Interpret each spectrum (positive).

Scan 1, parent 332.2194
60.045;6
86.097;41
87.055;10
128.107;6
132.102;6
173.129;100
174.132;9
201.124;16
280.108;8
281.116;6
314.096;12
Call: Ion C15H30N3O5+, likely [M+H]+ of C15H29N3O5; structure open. Retention time: 2.5 min.
Peaks:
201.124 = C9H17N2O3+
173.129 = C8H17N2O2+
132.102 = C6H14NO2+
128.107 = C7H14NO+
87.055 = C3H7N2O+
86.097 = C5H12N+
60.045 = C2H6NO+
Chance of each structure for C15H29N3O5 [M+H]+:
Ser-Leu-Leu, CC(C)CC(NC(=O)C(CC(C)C)NC(=O)C(N)CO)C(=O)O, p=0.06
Ser-Ile-Ile, CCC(C)C(NC(=O)C(NC(=O)C(N)CO)C(C)CC)C(=O)O, p=0.05
other, p=0.89

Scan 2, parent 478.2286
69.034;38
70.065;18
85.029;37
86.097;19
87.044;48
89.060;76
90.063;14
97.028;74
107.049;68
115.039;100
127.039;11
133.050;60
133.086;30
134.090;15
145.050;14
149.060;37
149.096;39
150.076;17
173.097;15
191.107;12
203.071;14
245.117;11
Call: Composition C21H36NO11+; not identified further. Class: Fatty Acyls. Retention time: 2.6 min.
Peaks:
245.117 = C15H17O3+
203.071 = C12H11O3+
191.107 = C12H15O2+
173.097 = C12H13O+
150.076 = C5H12NO4+
149.096 = C10H13O+
149.060 = C9H9O2+
145.050 = C6H9O4+
133.086 = C6H13O3+
133.050 = C5H9O4+
127.039 = C6H7O3+
115.039 = C5H7O3+
107.049 = C7H7O+
97.028 = C5H5O2+
89.060 = C4H9O2+
87.044 = C4H7O2+
85.029 = C4H5O2+
69.034 = C4H5O+

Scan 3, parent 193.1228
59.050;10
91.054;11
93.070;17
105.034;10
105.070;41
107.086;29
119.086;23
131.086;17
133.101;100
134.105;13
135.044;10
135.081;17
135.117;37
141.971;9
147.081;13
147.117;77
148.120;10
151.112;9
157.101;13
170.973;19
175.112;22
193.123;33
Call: Composition C12H17O2+; not identified further. Retention time: 2.6 min.
Peaks:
193.123 = C12H17O2+ precursor
175.112 = C12H15O+
157.101 = C12H13+
151.112 = C10H15O+
147.117 = C11H15+
147.081 = C10H11O+
135.117 = C10H15+
135.081 = C9H11O+
135.044 = C8H7O2+
133.101 = C10H13+
131.086 = C10H11+
119.086 = C9H11+
107.086 = C8H11+
105.070 = C8H9+
105.034 = C7H5O+
93.070 = C7H9+
91.054 = C7H7+
59.050 = C3H7O+

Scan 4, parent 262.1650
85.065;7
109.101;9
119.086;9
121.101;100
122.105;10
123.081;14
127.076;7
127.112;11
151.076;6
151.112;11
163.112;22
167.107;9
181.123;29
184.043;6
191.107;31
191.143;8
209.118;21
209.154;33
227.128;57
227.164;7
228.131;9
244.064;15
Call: Ion C12H24NO5+, likely [M+NH4]+ of C12H20O5; structure open. Retention time: 2.6 min.
Peaks:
227.128 = C12H19O4+
209.118 = C12H17O3+
191.107 = C12H15O2+
181.123 = C11H17O2+
167.107 = C10H15O2+
163.112 = C11H15O+
151.112 = C10H15O+
151.076 = C9H11O2+
127.112 = C8H15O+
127.076 = C7H11O2+
123.081 = C8H11O+
121.101 = C9H13+
119.086 = C9H11+
109.101 = C8H13+
85.065 = C5H9O+

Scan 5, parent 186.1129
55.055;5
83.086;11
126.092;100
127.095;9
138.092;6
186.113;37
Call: Composition C9H16NO3+; not identified further. Retention time: 2.6 min.
Peaks:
186.113 = C9H16NO3+ precursor
138.092 = C8H12NO+
126.092 = C7H12NO+
83.086 = C6H11+
55.055 = C4H7+
